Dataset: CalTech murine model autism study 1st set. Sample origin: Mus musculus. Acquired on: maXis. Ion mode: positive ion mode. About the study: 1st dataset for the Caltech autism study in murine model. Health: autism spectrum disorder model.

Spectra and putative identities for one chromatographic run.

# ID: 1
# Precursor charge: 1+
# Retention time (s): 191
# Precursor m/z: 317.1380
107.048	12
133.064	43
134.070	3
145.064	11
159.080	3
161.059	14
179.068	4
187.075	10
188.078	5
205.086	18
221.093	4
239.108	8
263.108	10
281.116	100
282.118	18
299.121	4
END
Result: Ion C18H21O5+, likely [M+H]+ of C18H20O5; structure open. Estimated probability 0.98.
Annotated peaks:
  107.048 = C7H7O+
  133.064 = C9H9O+
  145.064 = C10H9O+
  161.059 = C10H9O2+
  187.075 = C12H11O2+
  205.086 = C12H13O3+
  281.116 = C18H17O3+ loss of 2 H2O

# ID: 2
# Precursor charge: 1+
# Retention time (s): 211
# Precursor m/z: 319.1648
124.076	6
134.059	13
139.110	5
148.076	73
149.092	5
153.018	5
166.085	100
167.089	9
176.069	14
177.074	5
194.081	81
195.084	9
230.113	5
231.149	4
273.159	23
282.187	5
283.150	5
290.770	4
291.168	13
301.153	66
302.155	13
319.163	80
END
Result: Ion C17H23N2O4+, likely [M+H]+ of C17H22N2O4; structure open. Estimated probability 0.94.
Annotated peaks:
  124.076 = C7H10NO+
  134.059 = C8H8NO+
  149.092 = C5H13N2O3+
  153.018 = C7H5O4+
  166.085 = C9H12NO2+
  176.069 = C10H10NO2+
  194.081 = C10H12NO3+
  231.149 = C14H19N2O+ loss of C3H4O3
  273.159 = C16H21N2O2+ loss of CH2O2
  301.153 = C17H21N2O3+ loss of H2O
  319.163 = C17H23N2O4+ (precursor)

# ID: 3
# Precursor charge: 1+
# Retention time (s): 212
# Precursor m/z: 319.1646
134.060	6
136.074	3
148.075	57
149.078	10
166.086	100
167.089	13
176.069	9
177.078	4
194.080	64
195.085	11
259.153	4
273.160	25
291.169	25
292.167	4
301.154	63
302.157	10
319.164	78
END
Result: Ion C17H23N2O4+, likely [M+H]+ of C17H22N2O4; structure open. Estimated probability 0.95.
Annotated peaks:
  134.060 = C8H8NO+
  148.075 = C9H10NO+
  166.086 = C9H12NO2+
  176.069 = C10H10NO2+
  194.080 = C10H12NO3+
  291.169 = C16H23N2O3+ loss of CO
  301.154 = C17H21N2O3+ loss of H2O
  319.164 = C17H23N2O4+ (precursor)

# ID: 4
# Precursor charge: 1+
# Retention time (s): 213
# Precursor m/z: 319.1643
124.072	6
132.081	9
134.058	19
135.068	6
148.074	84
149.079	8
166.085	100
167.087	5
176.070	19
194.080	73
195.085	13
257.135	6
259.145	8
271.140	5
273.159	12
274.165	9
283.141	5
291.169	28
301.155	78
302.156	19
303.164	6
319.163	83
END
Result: Ion C17H23N2O4+, likely [M+H]+ of C17H22N2O4; structure open. Estimated probability 0.94.
Annotated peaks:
  132.081 = C9H10N+
  134.058 = C8H8NO+
  166.085 = C9H12NO2+
  176.070 = C10H10NO2+
  194.080 = C10H12NO3+
  273.159 = C16H21N2O2+ loss of CH2O2
  291.169 = C16H23N2O3+ loss of CO
  319.163 = C17H23N2O4+ (precursor)

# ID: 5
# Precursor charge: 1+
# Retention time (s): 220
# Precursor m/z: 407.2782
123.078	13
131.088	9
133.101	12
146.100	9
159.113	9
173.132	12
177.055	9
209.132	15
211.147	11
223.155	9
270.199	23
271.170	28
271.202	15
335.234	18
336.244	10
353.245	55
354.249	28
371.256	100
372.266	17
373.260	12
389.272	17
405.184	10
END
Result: Ion formula C24H39O5+; adduct and structure open. Likely class: Steroids and steroid derivatives. Estimated probability 1.00.
Annotated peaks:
  133.101 = C10H13+
  173.132 = C13H17+
  209.132 = C16H17+
  211.147 = C16H19+
  353.245 = C24H33O2+ loss of 3 H2O
  371.256 = C24H35O3+ loss of 2 H2O

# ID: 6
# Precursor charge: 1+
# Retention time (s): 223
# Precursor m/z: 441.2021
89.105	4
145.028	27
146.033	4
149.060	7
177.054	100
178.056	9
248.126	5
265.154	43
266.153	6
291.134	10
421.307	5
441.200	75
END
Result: Best structure, with high confidence: Diferuloyl putrescine, COc1cc(C=CC(=O)NCCCCNC(=O)C=Cc2ccc(O)c(OC)c2)ccc1O (C24H28N2O6, [M+H]+). Estimated probability 0.91.
Chance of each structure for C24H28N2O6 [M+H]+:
  Diferuloyl putrescine, COc1cc(C=CC(=O)NCCCCNC(=O)C=Cc2ccc(O)c(OC)c2)ccc1O: 91%
  something else: 9%
Annotated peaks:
  145.028 = C9H5O2+
  177.054 = C10H9O3+ feruloyl acylium
  265.154 = C14H21N2O3+ from *NCCCCNC(=O)C=Cc1ccc(O)c(OC)c1
  266.153 = C18H20NO+
  291.134 = C15H19N2O4+ from *C(=O)NCCCCNC(=O)C=Cc1ccc(O)c(OC)c1
  441.200 = C24H29N2O6+ (precursor)

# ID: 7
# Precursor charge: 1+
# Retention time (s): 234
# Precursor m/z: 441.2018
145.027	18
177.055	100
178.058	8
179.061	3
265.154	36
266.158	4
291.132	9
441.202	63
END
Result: Best structure, with high confidence: Diferuloyl putrescine, COc1cc(C=CC(=O)NCCCCNC(=O)C=Cc2ccc(O)c(OC)c2)ccc1O (C24H28N2O6, [M+H]+). Estimated probability 0.92.
Chance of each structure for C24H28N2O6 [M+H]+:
  Diferuloyl putrescine, COc1cc(C=CC(=O)NCCCCNC(=O)C=Cc2ccc(O)c(OC)c2)ccc1O: 92%
  something else: 8%
Annotated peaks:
  145.027 = C9H5O2+
  177.055 = C10H9O3+ feruloyl acylium
  265.154 = C14H21N2O3+ from *NCCCCNC(=O)C=Cc1ccc(O)c(OC)c1
  291.132 = C15H19N2O4+ from *C(=O)NCCCCNC(=O)C=Cc1ccc(O)c(OC)c1
  441.202 = C24H29N2O6+ (precursor)

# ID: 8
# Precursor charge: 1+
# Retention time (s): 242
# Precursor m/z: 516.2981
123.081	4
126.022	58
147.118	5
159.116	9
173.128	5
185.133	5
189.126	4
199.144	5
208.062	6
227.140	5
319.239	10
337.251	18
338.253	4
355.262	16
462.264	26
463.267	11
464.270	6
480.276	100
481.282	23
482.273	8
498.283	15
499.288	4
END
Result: C26H45NO7S, [M+H]+: taurohyocholic acid or an isomer (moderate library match). CC(CCC(=O)NCCS(=O)(=O)O)C1CCC2C3C(O)C(O)C4CC(O)CCC4(C)C3CCC12C Ambiguous: Taurocholic acid (CC(CCC(O)=NCCS(=O)(=O)O)C1CCC2C3C(O)CC4CC(O)CCC4(C)C3CC(O)C12C) fits too.
Annotated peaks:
  126.022 = C2H8NO3S+
  159.116 = C12H15+
  185.133 = C14H17+
  208.062 = C7H14NO4S+
  337.251 = C24H33O+
  355.262 = C24H35O2+
  462.264 = C26H40NO4S+ loss of 3 H2O
  480.276 = C26H42NO5S+ loss of 2 H2O

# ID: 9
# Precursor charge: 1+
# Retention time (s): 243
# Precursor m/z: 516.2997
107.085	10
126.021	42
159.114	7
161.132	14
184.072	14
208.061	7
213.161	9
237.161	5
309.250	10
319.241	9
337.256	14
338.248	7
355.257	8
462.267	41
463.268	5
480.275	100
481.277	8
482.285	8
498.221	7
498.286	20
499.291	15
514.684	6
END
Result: taurohyocholic acid, CC(CCC(=O)NCCS(=O)(=O)O)C1CCC2C3C(O)C(O)C4CC(O)CCC4(C)C3CCC12C or a close isomer (C26H45NO7S, [M+H]+). Estimated probability 0.90.
Chance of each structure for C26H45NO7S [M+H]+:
  taurohyocholic acid, CC(CCC(=O)NCCS(=O)(=O)O)C1CCC2C3C(O)C(O)C4CC(O)CCC4(C)C3CCC12C: 27%
  CC(CCC(=O)NCCS(=O)(=O)O)C1CCC2C3CC(O)C4CC(O)CCC4(C)C3CC(O)C12C: 7%
  CC(CCC(=O)NCCS(=O)(=O)O)C1CCC2C3(O)CCC4CC(O)CCC4(C)C3CC(O)C12C: 5%
  something else: 61%
Annotated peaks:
  107.085 = C8H11+
  126.021 = C2H8NO3S+
  161.132 = C12H17+
  184.072 = C9H12O4+•
  319.241 = C24H31+
  337.256 = C17H37O6+
  480.275 = C26H42NO5S+ loss of 2 H2O
  498.286 = C26H44NO6S+ loss of H2O

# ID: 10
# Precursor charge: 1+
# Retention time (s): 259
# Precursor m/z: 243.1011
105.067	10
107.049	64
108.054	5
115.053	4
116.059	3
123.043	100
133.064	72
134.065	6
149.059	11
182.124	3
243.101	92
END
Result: [M+H]+ of Equol (C15H14O3); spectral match. Oc1ccc(C2COc3cc(O)ccc3C2)cc1.
Annotated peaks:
  107.049 = C7H7O+ hydroxybenzyl
  123.043 = C7H7O2+
  133.064 = C9H9O+
  149.059 = C9H9O2+ from *C1COc2cc(O)ccc2C1
  243.101 = C15H15O3+ (precursor)

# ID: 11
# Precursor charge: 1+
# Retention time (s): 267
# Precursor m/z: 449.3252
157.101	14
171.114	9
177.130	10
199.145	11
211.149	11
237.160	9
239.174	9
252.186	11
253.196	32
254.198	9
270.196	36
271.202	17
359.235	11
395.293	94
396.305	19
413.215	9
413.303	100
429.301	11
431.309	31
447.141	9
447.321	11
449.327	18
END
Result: Ion formula C27H45O5+; adduct and structure open. Estimated probability 0.93.
Annotated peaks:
  157.101 = C12H13+
  270.196 = C19H26O+•
  395.293 = C27H39O2+ loss of 3 H2O
  413.303 = C27H41O3+ loss of 2 H2O

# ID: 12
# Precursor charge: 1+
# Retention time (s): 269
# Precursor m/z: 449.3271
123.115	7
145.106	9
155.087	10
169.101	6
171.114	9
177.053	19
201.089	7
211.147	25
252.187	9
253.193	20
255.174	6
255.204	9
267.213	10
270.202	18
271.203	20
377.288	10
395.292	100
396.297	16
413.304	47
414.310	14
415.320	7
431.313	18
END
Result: Ion formula C27H45O5+; adduct and structure open. Estimated probability 0.99.
Chance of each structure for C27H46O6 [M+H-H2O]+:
  CC(CCCC(C)C1C(O)CC2C3C(O)CC4CC(O)CCC4(C)C3CC(O)C21C)C(=O)O: 10%
  something else: 90%
Annotated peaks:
  169.101 = C13H13+
  177.053 = C10H9O3+
  201.089 = C13H13O2+
  211.147 = C16H19+
  395.292 = C27H39O2+ loss of 3 H2O
  413.304 = C27H41O3+ loss of 2 H2O
  431.313 = C27H43O4+ loss of H2O
